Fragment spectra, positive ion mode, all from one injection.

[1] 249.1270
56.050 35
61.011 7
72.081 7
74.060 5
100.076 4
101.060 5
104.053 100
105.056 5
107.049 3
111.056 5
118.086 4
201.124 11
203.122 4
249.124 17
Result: C10H20N2O3S, seen as [M+H]+. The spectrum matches met-val, CSCCC(N)C(=O)NC(C(=O)O)C(C)C (MSI level 2). Retention time: 0.7 min.

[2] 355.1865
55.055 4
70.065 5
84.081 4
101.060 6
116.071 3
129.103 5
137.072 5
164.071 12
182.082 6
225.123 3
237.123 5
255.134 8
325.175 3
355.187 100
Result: Best formula C17H26N2O6 as [M+H]+; not identified further. Retention time: 0.7 min.

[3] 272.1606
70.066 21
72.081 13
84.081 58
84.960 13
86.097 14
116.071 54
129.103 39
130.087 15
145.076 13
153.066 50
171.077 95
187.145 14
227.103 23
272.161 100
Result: C12H22N3O4+; most likely C12H21N3O4 as [M+H]+. No structure assigned. Retention time: 0.7 min.
Ranked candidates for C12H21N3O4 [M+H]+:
  13% Gly-Val-Pro, CC(C)C(NC(=O)CN)C(=O)N1CCCC1C(=O)O
  4% CCC(C)C(NC(N)=O)C(=O)N1CCCC1C(=O)O (in silico)
  83% not listed

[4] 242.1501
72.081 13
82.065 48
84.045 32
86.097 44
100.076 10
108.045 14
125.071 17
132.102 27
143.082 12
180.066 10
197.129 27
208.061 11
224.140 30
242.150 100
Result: Ion formula C11H20N3O3+; adduct and structure open. Retention time: 0.7 min.

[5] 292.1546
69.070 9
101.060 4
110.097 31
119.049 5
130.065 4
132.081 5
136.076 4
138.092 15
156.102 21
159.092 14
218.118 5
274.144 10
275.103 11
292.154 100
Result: C16H22NO4+; most likely C16H21NO4 as [M+H]+. No structure assigned. Retention time: 0.7 min.

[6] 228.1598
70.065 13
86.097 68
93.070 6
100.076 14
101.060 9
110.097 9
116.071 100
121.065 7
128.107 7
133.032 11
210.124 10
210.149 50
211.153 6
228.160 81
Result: C12H22NO3+; most likely C12H21NO3 as [M+H]+. No structure assigned. Retention time: 0.7 min.

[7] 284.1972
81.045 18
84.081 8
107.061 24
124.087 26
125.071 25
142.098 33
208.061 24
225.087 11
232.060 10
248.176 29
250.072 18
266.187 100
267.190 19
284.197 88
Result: C14H26N3O3+; most likely C14H25N3O3 as [M+H]+. No structure assigned. Retention time: 0.7 min.
Ranked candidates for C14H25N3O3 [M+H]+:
  6% CCCCCC(O)CC(=O)NC(CO)Cc1cnc[nH]1 (in silico)
  3% O=C(CCCCCCCO)NC(CO)Cc1cnc[nH]1 (in silico)
  3% CCC(O)CCCCC(=O)NC(CO)Cc1cnc[nH]1 (in silico)
  88% not listed

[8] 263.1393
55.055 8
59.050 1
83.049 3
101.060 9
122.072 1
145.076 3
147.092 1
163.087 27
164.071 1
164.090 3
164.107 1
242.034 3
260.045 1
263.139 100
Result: Tentative composition C14H19N2O3+. Retention time: 0.8 min.

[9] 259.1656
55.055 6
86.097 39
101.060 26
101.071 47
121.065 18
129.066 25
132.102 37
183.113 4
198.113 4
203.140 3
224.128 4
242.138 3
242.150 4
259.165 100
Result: Ion formula C12H23N2O4+; adduct and structure open. Class: Carboxylic acids and derivatives. Retention time: 0.8 min.

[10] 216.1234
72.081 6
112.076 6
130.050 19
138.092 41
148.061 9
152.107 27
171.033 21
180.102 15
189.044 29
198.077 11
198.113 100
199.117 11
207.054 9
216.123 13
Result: C10H18NO4+; most likely C10H17NO4 as [M+H]+. No structure assigned. Retention time: 0.8 min.

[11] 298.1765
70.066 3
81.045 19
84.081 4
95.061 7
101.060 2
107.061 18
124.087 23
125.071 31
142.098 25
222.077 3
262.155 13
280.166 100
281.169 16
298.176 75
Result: C14H24N3O4+; most likely C14H23N3O4 as [M+H]+. No structure assigned. Retention time: 0.8 min.
Ranked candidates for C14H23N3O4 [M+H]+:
  20% O=C(O)CCCCCCC(=O)NC(CO)Cc1cnc[nH]1 (in silico)
  80% not listed

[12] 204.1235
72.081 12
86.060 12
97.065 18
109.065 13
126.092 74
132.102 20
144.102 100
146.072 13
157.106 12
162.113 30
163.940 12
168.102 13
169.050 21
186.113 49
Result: Ion formula C9H18NO4+; adduct and structure open. Retention time: 0.8 min.

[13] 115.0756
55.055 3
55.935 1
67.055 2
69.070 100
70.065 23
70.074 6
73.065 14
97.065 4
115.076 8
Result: [M+H]+ of Gamma-Caprolactone (C6H10O2); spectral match. O=C1CCC(CC)O1. Retention time: 0.8 min.

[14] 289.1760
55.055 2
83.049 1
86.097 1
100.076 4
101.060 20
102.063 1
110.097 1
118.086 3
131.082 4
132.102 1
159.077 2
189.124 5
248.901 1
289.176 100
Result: Ion formula C13H25N2O5+; adduct and structure open. Retention time: 0.8 min.

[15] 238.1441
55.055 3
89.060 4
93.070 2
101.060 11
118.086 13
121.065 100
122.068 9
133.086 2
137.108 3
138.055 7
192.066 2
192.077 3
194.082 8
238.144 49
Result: C13H20NO3+; most likely C13H19NO3 as [M+H]+. No structure assigned. Retention time: 0.9 min.

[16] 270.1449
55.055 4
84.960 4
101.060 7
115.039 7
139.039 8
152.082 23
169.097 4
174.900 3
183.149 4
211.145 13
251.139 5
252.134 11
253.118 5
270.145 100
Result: Tentative composition C12H20N3O4+. Retention time: 0.9 min.

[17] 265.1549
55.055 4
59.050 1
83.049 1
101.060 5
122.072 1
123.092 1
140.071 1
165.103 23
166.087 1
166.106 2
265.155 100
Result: Ion formula C14H21N2O3+; adduct and structure open. Retention time: 0.9 min.

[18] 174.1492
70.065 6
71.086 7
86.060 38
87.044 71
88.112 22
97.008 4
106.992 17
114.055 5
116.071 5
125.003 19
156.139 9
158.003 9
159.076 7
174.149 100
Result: C9H20NO2+; most likely C9H19NO2 as [M+H]+. No structure assigned. Retention time: 0.9 min.
Ranked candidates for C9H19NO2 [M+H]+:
  29% 4-(pentylamino)butanoic acid, CCCCCNCCCC(=O)O
  4% 4-(pentan-2-ylamino)butanoic acid, CCCC(C)NCCCC(=O)O
  3% 2-methyl-2-(3-methylbutylamino)propanoic acid, CC(C)CCNC(C)(C)C(=O)O
  64% not listed

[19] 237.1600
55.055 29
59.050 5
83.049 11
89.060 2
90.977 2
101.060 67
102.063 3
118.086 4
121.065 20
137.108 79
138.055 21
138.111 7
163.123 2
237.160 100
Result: Ion formula C13H21N2O2+; adduct and structure open. Retention time: 0.9 min.

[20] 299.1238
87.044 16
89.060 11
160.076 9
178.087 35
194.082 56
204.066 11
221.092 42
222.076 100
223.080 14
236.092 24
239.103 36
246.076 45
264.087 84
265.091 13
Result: Tentative composition C13H19N2O6+. Retention time: 0.9 min.
Ranked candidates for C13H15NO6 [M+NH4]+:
  16% O=C(O)CCc1cc(O)c2n(c1=O)C(C(=O)O)CCC2
  84% not listed

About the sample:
Species: Homo sapiens
Instrument: Q Exactive
Preparation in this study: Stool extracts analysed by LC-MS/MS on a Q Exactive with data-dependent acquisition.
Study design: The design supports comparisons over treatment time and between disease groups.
Sample: time: week 2; clinical group: inflammatory bowel disease; material: feces
Title: Untargeted Metabolomics Samples UCSD
